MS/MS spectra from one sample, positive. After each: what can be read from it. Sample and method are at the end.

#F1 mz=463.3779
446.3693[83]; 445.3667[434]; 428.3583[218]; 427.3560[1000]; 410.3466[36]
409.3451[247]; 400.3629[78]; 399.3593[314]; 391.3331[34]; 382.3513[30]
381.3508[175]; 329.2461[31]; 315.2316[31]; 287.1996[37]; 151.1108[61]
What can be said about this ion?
Composition C29H51O4+; not identified further. It comes off at 13.0 min.
Annotated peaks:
- 151.1108 = C10H15O+
- 381.3508 = C28H45+ (CH6O4 lost)
- 399.3593 = C28H47O+ (CH2O2 + H2O lost)
- 409.3451 = C29H45O+ (3 H2O lost)
- 427.3560 = C29H47O2+ (2 H2O lost)
- 445.3667 = C29H49O3+ (H2O lost)

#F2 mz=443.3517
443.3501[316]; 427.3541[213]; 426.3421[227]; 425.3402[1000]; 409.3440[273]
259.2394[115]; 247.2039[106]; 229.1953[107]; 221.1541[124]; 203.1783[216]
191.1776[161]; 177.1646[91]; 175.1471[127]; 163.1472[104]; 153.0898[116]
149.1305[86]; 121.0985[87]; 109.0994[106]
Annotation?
Likely formula C29H46O3 ([M+H]+, ion C29H47O3+). It comes off at 12.2 min.
Annotated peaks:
- 153.0898 = C9H13O2+
- 163.1472 = C12H19+
- 175.1471 = C13H19+
- 191.1776 = C14H23+
- 203.1783 = C15H23+
- 229.1953 = C17H25+
- 247.2039 = C17H27O+ (C12H20O2 lost)
- 259.2394 = C19H31+ (C10H16O3 lost)
- 425.3402 = C29H45O2+ (H2O lost)
- 443.3501 = C29H47O3+ precursor

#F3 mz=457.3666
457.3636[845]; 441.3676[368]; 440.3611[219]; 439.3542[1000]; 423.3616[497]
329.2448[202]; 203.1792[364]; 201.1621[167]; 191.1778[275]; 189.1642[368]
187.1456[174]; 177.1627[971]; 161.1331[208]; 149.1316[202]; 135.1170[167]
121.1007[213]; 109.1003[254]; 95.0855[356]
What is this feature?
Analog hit: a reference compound | C=C(C)C1CCC2(COC(C)=O)CCC3(C)C(CCC4C5(C)CCC(=O)C(C)(C)C5CCC43C)C12 | [M+H]+ | delta -26.0157 | -C2H2. Likely C30H48O3, observed as [M+H]+. Reads as C2H2 fewer. Treat the relationship as a lead only. It comes off at 12.8 min.
Annotated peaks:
- 95.0855 = C7H11+
- 109.1003 = C8H13+
- 135.1170 = C10H15+
- 177.1627 = C13H21+
- 191.1778 = C14H23+
- 201.1621 = C15H21+
- 203.1792 = C15H23+
- 439.3542 = C30H47O2+ (H2O lost)
- 457.3636 = C30H49O3+ precursor

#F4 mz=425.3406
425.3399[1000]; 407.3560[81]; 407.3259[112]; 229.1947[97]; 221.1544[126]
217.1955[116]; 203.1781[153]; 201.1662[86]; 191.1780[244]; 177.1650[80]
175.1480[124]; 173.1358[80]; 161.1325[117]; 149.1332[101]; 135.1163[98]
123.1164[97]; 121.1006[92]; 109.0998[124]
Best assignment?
Composition C29H45O2+; not identified further. It comes off at 12.1 min.
Annotated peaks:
- 109.0998 = C8H13+
- 123.1164 = C9H15+
- 135.1163 = C10H15+
- 175.1480 = C13H19+
- 191.1780 = C14H23+
- 203.1781 = C15H23+
- 229.1947 = C17H25+ (C12H20O2 lost)
- 425.3399 = C29H45O2+ precursor
Chance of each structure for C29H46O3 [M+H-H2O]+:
- C=C(C)C1CCC2(C(=O)O)CCC3C(CCC4C3(C)CCC3C(C)(C)C(O)CCC34C)C12 9%
- CC1(C(=O)O)CCC2(C)CCC3C(=CCC4C3(C)CCC3C(C)(C)C(O)CCC34C)C2C1 6%
- none of these 85%

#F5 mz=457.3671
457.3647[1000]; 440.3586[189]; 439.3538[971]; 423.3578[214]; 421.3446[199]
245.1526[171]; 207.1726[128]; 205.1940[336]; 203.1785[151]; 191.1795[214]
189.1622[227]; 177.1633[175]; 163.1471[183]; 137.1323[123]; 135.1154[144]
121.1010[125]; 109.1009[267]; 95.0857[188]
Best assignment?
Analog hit: Protopanaxadiol | CC(C)=CCCC(C)(O)C1CCC2(C)C1C(O)CC1C3(C)CCC(O)C(C)(C)C3CCC12C | [M+H-H2O]+ | delta +13.9793 | +O -H2. Ion formula C30H49O3+. Treat the relationship as a lead only. It comes off at 12.4 min.
Annotated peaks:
- 95.0857 = C7H11+
- 109.1009 = C8H13+
- 135.1154 = C10H15+
- 137.1323 = C10H17+
- 163.1471 = C12H19+
- 177.1633 = C13H21+
- 189.1622 = C14H21+
- 191.1795 = C14H23+
- 203.1785 = C15H23+
- 205.1940 = C15H25+
- 207.1726 = C14H23O+
- 421.3446 = C30H45O+ (2 H2O lost)
- 439.3538 = C30H47O2+ (H2O lost)
- 457.3647 = C30H49O3+ precursor

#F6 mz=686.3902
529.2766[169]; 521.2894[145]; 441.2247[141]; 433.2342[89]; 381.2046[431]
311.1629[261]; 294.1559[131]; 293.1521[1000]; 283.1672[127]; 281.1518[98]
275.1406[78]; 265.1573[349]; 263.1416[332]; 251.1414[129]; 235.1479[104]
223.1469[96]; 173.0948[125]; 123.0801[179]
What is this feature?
Likely formula C38H52O10 ([M+NH4]+, ion C38H56NO10+). Likely class: Prenol lipids. It comes off at 11.8 min.
Annotated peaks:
- 123.0801 = C8H11O+
- 173.0948 = C12H13O+
- 223.1469 = C17H19+
- 235.1479 = C18H19+
- 251.1414 = C18H19O+
- 263.1416 = C19H19O+
- 265.1573 = C19H21O+
- 275.1406 = C20H19O+
- 281.1518 = C19H21O2+
- 283.1672 = C19H23O2+
- 293.1521 = C20H21O2+
- 311.1629 = C20H23O3+
- 381.2046 = C24H29O4+
- 433.2342 = C28H33O4+
- 441.2247 = C26H33O6+
- 521.2894 = C32H41O6+ (C6H15NO4 lost)
- 529.2766 = C30H41O8+ (C8H15NO2 lost)

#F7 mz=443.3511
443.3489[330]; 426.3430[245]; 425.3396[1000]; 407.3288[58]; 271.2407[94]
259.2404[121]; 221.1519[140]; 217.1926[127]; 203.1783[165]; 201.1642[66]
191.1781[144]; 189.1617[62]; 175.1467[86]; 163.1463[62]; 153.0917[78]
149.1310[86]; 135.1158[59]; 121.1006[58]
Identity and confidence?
Composition C29H47O3+; not identified further. It comes off at 11.8 min.
Annotated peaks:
- 135.1158 = C10H15+
- 175.1467 = C13H19+
- 191.1781 = C14H23+
- 203.1783 = C15H23+
- 221.1519 = C14H21O2+
- 259.2404 = C19H31+ (C10H16O3 lost)
- 271.2407 = C20H31+ (C9H16O3 lost)
- 407.3288 = C29H43O+ (2 H2O lost)
- 425.3396 = C29H45O2+ (H2O lost)
- 443.3489 = C29H47O3+ precursor

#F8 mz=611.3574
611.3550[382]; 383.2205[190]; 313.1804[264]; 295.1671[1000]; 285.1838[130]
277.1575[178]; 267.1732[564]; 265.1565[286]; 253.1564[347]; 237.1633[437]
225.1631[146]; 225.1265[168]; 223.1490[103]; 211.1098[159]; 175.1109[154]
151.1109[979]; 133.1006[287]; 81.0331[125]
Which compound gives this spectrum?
Composition C36H51O8+; not identified further. Likely class: Prenol lipids. It comes off at 12.3 min.
Annotated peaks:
- 81.0331 = C5H5O+
- 151.1109 = C10H15O+
- 175.1109 = C12H15O+
- 211.1098 = C15H15O+
- 225.1265 = C16H17O+
- 225.1631 = C17H21+
- 237.1633 = C18H21+
- 253.1564 = C18H21O+
- 265.1565 = C19H21O+
- 267.1732 = C19H23O+
- 277.1575 = C20H21O+
- 285.1838 = C19H25O2+
- 295.1671 = C20H23O2+
- 383.2205 = C24H31O4+
- 611.3550 = C36H51O8+ precursor

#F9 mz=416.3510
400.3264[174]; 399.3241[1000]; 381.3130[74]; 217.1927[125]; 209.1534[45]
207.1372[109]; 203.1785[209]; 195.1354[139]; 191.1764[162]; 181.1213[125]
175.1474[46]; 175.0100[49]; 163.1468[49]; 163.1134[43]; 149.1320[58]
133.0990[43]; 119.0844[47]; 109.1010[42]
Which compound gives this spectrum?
Composition C27H46NO2+; not identified further. It comes off at 13.1 min.
Annotated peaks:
- 109.1010 = C8H13+
- 119.0844 = C9H11+
- 163.1468 = C12H19+
- 175.1474 = C13H19+
- 181.1213 = C11H17O2+
- 203.1785 = C15H23+
- 207.1372 = C13H19O2+
- 209.1534 = C13H21O2+
- 217.1927 = C16H25+ (C11H21NO2 lost)
- 381.3130 = C27H41O+ (H2O + NH3 lost)
- 399.3241 = C27H43O2+ (NH3 lost)

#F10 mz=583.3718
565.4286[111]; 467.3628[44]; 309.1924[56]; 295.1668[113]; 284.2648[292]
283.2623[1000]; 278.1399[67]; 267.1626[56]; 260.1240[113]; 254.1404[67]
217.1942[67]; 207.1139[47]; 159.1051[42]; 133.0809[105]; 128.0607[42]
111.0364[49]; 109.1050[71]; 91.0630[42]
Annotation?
Composition C34H51N2O6+; not identified further. Another ion of the same compound would help confirm this. It comes off at 11.7 min.
Annotated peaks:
- 217.1942 = C16H25+
- 283.2623 = C18H35O2+
- 295.1668 = C20H23O2+
- 467.3628 = C30H47N2O2+ (C4H4O4 lost)

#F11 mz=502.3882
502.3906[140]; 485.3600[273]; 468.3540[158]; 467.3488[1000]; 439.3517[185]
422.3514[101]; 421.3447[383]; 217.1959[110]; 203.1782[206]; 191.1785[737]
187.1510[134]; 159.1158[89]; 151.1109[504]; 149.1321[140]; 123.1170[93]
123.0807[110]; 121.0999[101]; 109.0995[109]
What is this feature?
Likely formula C31H48O4 ([M+NH4]+, ion C31H52NO4+). It comes off at 11.9 min.
Annotated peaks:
- 123.0807 = C8H11O+
- 123.1170 = C9H15+
- 151.1109 = C10H15O+
- 159.1158 = C12H15+
- 191.1785 = C14H23+
- 203.1782 = C15H23+
- 421.3447 = C30H45O+ (CH7NO3 lost)
- 422.3514 = C30H46O+•
- 467.3488 = C31H47O3+ (H2O + NH3 lost)
- 485.3600 = C31H49O4+ (NH3 lost)
- 502.3906 = C31H52NO4+ precursor

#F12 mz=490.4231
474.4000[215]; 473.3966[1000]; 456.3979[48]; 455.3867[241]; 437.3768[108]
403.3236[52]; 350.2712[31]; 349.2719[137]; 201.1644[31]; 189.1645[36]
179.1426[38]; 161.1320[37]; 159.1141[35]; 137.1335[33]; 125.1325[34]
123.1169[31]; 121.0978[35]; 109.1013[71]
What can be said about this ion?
Likely formula C31H52O3 ([M+NH4]+, ion C31H56NO3+). It comes off at 12.0 min.
Annotated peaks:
- 109.1013 = C8H13+
- 349.2719 = C22H37O3+ (C9H19N lost)
- 437.3768 = C31H49O+ (2 H2O + NH3 lost)
- 455.3867 = C31H51O2+ (H2O + NH3 lost)
- 473.3966 = C31H53O3+ (NH3 lost)

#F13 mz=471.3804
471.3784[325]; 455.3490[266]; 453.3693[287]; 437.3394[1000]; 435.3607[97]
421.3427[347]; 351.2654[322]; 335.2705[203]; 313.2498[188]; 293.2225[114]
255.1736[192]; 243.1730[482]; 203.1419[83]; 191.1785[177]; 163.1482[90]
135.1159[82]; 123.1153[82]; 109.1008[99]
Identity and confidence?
Tentative composition C31H51O3+. It comes off at 12.3 min.
Annotated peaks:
- 109.1008 = C8H13+
- 123.1153 = C9H15+
- 135.1159 = C10H15+
- 163.1482 = C12H19+
- 191.1785 = C14H23+
- 203.1419 = C14H19O+
- 243.1730 = C17H23O+
- 255.1736 = C18H23O+
- 313.2498 = C22H33O+ (C9H18O2 lost)
- 421.3427 = C30H45O+ (CH6O2 lost)
- 435.3607 = C31H47O+ (2 H2O lost)
- 437.3394 = C30H45O2+ (CH6O lost)
- 453.3693 = C31H49O2+ (H2O lost)
- 455.3490 = C30H47O3+ (CH4 lost)
- 471.3784 = C31H51O3+ precursor

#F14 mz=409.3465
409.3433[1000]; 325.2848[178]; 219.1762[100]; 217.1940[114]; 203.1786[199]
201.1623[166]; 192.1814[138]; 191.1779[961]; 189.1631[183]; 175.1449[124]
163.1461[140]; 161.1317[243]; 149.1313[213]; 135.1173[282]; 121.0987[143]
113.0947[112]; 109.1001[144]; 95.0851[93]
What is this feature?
Composition C29H45O+; not identified further. Possibly formed in the source. It comes off at 12.1 min.
Annotated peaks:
- 95.0851 = C7H11+
- 109.1001 = C8H13+
- 113.0947 = C7H13O+
- 189.1631 = C14H21+
- 191.1779 = C14H23+
- 201.1623 = C15H21+
- 203.1786 = C15H23+
- 217.1940 = C16H25+ (C13H20O lost)
- 409.3433 = C29H45O+ precursor

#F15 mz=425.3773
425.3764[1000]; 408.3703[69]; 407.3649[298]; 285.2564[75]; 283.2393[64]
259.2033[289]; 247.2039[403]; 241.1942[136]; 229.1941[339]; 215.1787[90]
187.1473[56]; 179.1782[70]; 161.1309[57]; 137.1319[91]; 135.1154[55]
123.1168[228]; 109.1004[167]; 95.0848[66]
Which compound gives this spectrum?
Composition C30H49O+; not identified further. It comes off at 12.3 min.
Annotated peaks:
- 95.0848 = C7H11+
- 109.1004 = C8H13+
- 123.1168 = C9H15+
- 135.1154 = C10H15+
- 137.1319 = C10H17+
- 179.1782 = C13H23+
- 187.1473 = C14H19+
- 215.1787 = C16H23+
- 229.1941 = C17H25+ (C13H24O lost)
- 241.1942 = C18H25+ (C12H24O lost)
- 247.2039 = C17H27O+ (C13H22 lost)
- 259.2033 = C18H27O+ (C12H22 lost)
- 283.2393 = C21H31+ (C9H18O lost)
- 285.2564 = C21H33+ (C9H16O lost)
- 407.3649 = C30H47+ (H2O lost)
- 425.3764 = C30H49O+ precursor

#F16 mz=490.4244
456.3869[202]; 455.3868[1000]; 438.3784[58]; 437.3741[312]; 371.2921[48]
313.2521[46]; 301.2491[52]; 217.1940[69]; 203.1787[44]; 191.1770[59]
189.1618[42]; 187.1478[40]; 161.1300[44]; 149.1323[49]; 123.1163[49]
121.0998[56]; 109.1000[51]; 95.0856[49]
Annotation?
Likely formula C31H52O3 ([M+NH4]+, ion C31H56NO3+). It comes off at 12.4 min.
Annotated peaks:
- 95.0856 = C7H11+
- 109.1000 = C8H13+
- 123.1163 = C9H15+
- 187.1478 = C14H19+
- 189.1618 = C14H21+
- 203.1787 = C15H23+
- 217.1940 = C16H25+
- 437.3741 = C31H49O+ (2 H2O + NH3 lost)
- 455.3868 = C31H51O2+ (H2O + NH3 lost)

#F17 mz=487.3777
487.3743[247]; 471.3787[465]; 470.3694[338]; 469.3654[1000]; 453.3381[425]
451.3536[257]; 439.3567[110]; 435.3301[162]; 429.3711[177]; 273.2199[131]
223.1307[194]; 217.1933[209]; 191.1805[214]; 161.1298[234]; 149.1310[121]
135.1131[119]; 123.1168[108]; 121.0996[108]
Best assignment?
Composition C31H51O4+; not identified further. It comes off at 12.0 min.
Annotated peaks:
- 123.1168 = C9H15+
- 217.1933 = C16H25+
- 223.1307 = C13H19O3+
- 273.2199 = C19H29O+
- 429.3711 = C29H49O2+ (C2H2O2 lost)
- 439.3567 = C30H47O2+ (CH4O2 lost)
- 451.3536 = C31H47O2+ (2 H2O lost)
- 469.3654 = C31H49O3+ (H2O lost)
- 487.3743 = C31H51O4+ precursor

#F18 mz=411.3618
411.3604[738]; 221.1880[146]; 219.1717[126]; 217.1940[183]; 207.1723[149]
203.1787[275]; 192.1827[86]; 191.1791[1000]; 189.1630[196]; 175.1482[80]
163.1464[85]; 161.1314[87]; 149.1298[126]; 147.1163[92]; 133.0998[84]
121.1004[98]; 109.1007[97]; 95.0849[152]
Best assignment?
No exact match. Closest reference: Oleanolic acid, CC1(C)CCC2(C(=O)O)CCC3(C)C(=CCC4C5(C)CCC(O)C(C)(C)C5CCC43C)C2C1 ([M+H-H2O]+ 439.3571), shifted by -27.9949 (-CO). Ion formula C29H47O+. The scaffold is a hypothesis. It comes off at 12.9 min.
Annotated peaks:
- 95.0849 = C7H11+
- 109.1007 = C8H13+
- 147.1163 = C11H15+
- 163.1464 = C12H19+
- 175.1482 = C13H19+
- 189.1630 = C14H21+
- 191.1791 = C14H23+
- 203.1787 = C15H23+
- 207.1723 = C14H23O+
- 217.1940 = C16H25+ (C13H22O lost)
- 221.1880 = C15H25O+ (C14H22 lost)
- 411.3604 = C29H47O+ precursor

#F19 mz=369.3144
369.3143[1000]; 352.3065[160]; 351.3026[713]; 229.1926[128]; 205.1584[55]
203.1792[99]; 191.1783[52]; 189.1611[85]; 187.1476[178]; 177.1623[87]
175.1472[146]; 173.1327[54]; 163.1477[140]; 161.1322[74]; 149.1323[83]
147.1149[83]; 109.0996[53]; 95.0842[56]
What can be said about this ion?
Composition C26H41O+; not identified further. It comes off at 12.5 min.
Annotated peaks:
- 95.0842 = C7H11+
- 163.1477 = C12H19+
- 173.1327 = C13H17+ (C13H24O lost)
- 175.1472 = C13H19+ (C13H22O lost)
- 177.1623 = C13H21+ (C13H20O lost)
- 187.1476 = C14H19+ (C12H22O lost)
- 191.1783 = C14H23+ (C12H18O lost)
- 203.1792 = C15H23+ (C11H18O lost)
- 205.1584 = C14H21O+ (C12H20 lost)
- 229.1926 = C17H25+ (C9H16O lost)
- 351.3026 = C26H39+ (H2O lost)
- 369.3143 = C26H41O+ precursor

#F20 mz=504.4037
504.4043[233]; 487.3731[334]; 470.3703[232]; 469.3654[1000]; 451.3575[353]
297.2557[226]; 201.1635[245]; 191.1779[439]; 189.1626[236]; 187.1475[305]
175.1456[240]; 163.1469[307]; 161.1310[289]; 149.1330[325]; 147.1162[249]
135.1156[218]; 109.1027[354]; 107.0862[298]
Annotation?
Composition C31H54NO4+; not identified further. It comes off at 12.1 min.
Annotated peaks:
- 135.1156 = C10H15+
- 147.1162 = C11H15+
- 163.1469 = C12H19+
- 187.1475 = C14H19+
- 189.1626 = C14H21+
- 191.1779 = C14H23+
- 201.1635 = C15H21+
- 297.2557 = C22H33+
- 451.3575 = C31H47O2+ (2 H2O + NH3 lost)
- 469.3654 = C31H49O3+ (H2O + NH3 lost)
- 487.3731 = C31H51O4+ (NH3 lost)
- 504.4043 = C31H54NO4+ precursor

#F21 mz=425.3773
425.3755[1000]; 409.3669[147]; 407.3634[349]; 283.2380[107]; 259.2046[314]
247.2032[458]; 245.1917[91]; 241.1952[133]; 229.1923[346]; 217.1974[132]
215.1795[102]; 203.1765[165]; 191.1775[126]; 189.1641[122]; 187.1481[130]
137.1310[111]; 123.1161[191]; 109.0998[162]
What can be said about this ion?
Composition C30H49O+; not identified further. It comes off at 13.1 min.
Annotated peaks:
- 109.0998 = C8H13+
- 123.1161 = C9H15+
- 137.1310 = C10H17+
- 187.1481 = C14H19+
- 191.1775 = C14H23+
- 215.1795 = C16H23+
- 241.1952 = C18H25+ (C12H24O lost)
- 247.2032 = C17H27O+ (C13H22 lost)
- 259.2046 = C18H27O+ (C12H22 lost)
- 407.3634 = C30H47+ (H2O lost)
- 425.3755 = C30H49O+ precursor

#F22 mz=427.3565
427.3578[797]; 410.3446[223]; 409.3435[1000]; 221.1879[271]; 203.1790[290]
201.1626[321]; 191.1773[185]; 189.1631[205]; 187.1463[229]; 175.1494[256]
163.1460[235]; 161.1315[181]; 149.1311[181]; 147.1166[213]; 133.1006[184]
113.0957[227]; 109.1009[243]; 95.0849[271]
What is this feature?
Composition C29H47O2+; not identified further. It comes off at 12.0 min.
Annotated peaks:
- 95.0849 = C7H11+
- 109.1009 = C8H13+
- 113.0957 = C7H13O+
- 147.1166 = C11H15+
- 187.1463 = C14H19+
- 189.1631 = C14H21+
- 201.1626 = C15H21+
- 203.1790 = C15H23+
- 221.1879 = C15H25O+
- 409.3435 = C29H45O+ (H2O lost)
- 427.3578 = C29H47O2+ precursor

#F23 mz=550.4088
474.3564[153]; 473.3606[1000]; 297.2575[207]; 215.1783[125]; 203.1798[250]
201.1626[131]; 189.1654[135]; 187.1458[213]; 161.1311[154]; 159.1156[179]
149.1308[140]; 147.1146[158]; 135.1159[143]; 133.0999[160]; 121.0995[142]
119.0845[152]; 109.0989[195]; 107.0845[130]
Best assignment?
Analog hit: 2a-Acetoxy-3,22-stictandione | CC(=O)OC1CC2(C)C(CCC3(C)C2CCC2C4(C)CCC(C)(C)C(=O)C4CCC23C)C(C)(C)C1=O | [M+NH4]+ | delta +34.0055 | +H2O2. So [M+NH4]+ of C32H52O6. Treat the relationship as a lead only. It comes off at 12.2 min.
Annotated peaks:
- 107.0845 = C8H11+
- 119.0845 = C9H11+
- 135.1159 = C10H15+
- 159.1156 = C12H15+
- 201.1626 = C15H21+
- 215.1783 = C16H23+
- 473.3606 = C30H49O4+ (C2H7NO2 lost)

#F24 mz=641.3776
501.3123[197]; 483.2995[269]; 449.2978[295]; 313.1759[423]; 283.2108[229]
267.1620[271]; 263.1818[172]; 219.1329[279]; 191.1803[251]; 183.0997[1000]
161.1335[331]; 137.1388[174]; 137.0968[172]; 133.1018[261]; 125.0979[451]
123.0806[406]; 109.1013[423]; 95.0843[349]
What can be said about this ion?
Composition C36H53N2O8+; not identified further. Another ion of the same compound would help confirm this. It comes off at 12.3 min.
Annotated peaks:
- 95.0843 = C7H11+
- 109.1013 = C8H13+
- 123.0806 = C8H11O+
- 183.0997 = C10H15O3+
- 219.1329 = C9H19N2O4+
- 267.1620 = C18H21NO+•
- 313.1759 = C15H25N2O5+
- 449.2978 = C25H41N2O5+ (C11H12O3 lost)
- 501.3123 = C25H45N2O8+ (C11H8 lost)

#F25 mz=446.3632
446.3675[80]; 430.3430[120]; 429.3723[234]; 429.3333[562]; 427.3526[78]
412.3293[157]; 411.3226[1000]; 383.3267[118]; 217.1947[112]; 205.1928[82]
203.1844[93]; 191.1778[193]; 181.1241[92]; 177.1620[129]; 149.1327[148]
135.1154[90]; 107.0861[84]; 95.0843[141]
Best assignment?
Likely formula C28H44O3 ([M+NH4]+, ion C28H48NO3+). It comes off at 11.7 min.
Annotated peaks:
- 95.0843 = C7H11+
- 135.1154 = C10H15+
- 177.1620 = C13H21+
- 191.1778 = C14H23+
- 217.1947 = C16H25+
- 411.3226 = C28H43O2+ (H2O + NH3 lost)
- 412.3293 = C28H44O2+•
- 429.3333 = C28H45O3+ (NH3 lost)
- 430.3430 = C28H46O3+•

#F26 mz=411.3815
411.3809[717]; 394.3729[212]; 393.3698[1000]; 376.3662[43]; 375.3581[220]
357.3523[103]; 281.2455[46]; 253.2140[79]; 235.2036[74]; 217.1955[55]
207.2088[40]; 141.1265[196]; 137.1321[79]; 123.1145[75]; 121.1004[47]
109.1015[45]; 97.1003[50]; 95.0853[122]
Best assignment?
Likely formula C26H50O3 ([M+H]+, ion C26H51O3+). It comes off at 12.1 min.
Annotated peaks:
- 95.0853 = C7H11+
- 97.1003 = C7H13+
- 109.1015 = C8H13+
- 137.1321 = C10H17+
- 141.1265 = C9H17O+
- 207.2088 = C15H27+
- 253.2140 = C16H29O2+ (C10H22O lost)
- 281.2455 = C18H33O2+ (C8H18O lost)
- 375.3581 = C26H47O+ (2 H2O lost)
- 393.3698 = C26H49O2+ (H2O lost)
- 411.3809 = C26H51O3+ precursor

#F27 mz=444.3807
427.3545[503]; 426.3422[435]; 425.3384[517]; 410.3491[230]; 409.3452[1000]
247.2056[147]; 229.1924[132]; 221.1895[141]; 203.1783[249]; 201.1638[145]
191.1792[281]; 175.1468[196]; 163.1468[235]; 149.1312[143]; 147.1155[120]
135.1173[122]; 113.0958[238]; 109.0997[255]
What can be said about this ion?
Likely formula C29H46O2 ([M+NH4]+, ion C29H50NO2+). It comes off at 12.1 min.
Annotated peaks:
- 109.0997 = C8H13+
- 113.0958 = C7H13O+
- 147.1155 = C11H15+
- 163.1468 = C12H19+
- 175.1468 = C13H19+
- 191.1792 = C14H23+
- 201.1638 = C15H21+
- 203.1783 = C15H23+
- 221.1895 = C15H25O+
- 247.2056 = C17H27O+ (C12H23NO lost)
- 409.3452 = C29H45O+ (H2O + NH3 lost)
- 427.3545 = C29H47O2+ (NH3 lost)

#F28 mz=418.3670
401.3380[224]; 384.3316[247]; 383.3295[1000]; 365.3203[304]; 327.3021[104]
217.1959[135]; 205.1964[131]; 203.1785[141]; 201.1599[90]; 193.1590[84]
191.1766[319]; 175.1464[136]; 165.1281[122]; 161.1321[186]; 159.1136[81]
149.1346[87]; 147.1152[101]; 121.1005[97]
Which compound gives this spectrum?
Likely formula C27H44O2 ([M+NH4]+, ion C27H48NO2+). It comes off at 12.8 min.
Annotated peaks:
- 147.1152 = C11H15+
- 175.1464 = C13H19+
- 203.1785 = C15H23+
- 327.3021 = C24H39+ (C3H9NO2 lost)
- 365.3203 = C27H41+ (2 H2O + NH3 lost)
- 383.3295 = C27H43O+ (H2O + NH3 lost)
- 401.3380 = C27H45O2+ (NH3 lost)

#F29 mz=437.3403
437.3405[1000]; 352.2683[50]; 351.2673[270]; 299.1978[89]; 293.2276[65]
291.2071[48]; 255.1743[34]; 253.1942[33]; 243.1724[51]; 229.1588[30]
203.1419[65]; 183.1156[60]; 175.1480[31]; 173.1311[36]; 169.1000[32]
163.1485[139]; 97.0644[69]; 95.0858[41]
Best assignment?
Composition C30H45O2+; not identified further. It comes off at 12.4 min.
Annotated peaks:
- 95.0858 = C7H11+
- 97.0644 = C6H9O+
- 169.1000 = C13H13+
- 173.1311 = C13H17+
- 175.1480 = C13H19+
- 183.1156 = C14H15+
- 203.1419 = C14H19O+
- 229.1588 = C16H21O+
- 243.1724 = C17H23O+ (C13H22O lost)
- 253.1942 = C19H25+ (C11H20O2 lost)
- 255.1743 = C18H23O+ (C12H22O lost)
- 299.1978 = C20H27O2+ (C10H18 lost)
- 351.2673 = C25H35O+ (C5H10O lost)
- 437.3405 = C30H45O2+ precursor

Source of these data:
Organism: Euphorbia myrsinites
Acquired on: Maxis II q-TOF
Preparation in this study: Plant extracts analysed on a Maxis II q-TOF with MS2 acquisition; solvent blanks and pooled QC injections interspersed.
Project: Various plant parts
Tags: Euphorbia, LC-MS
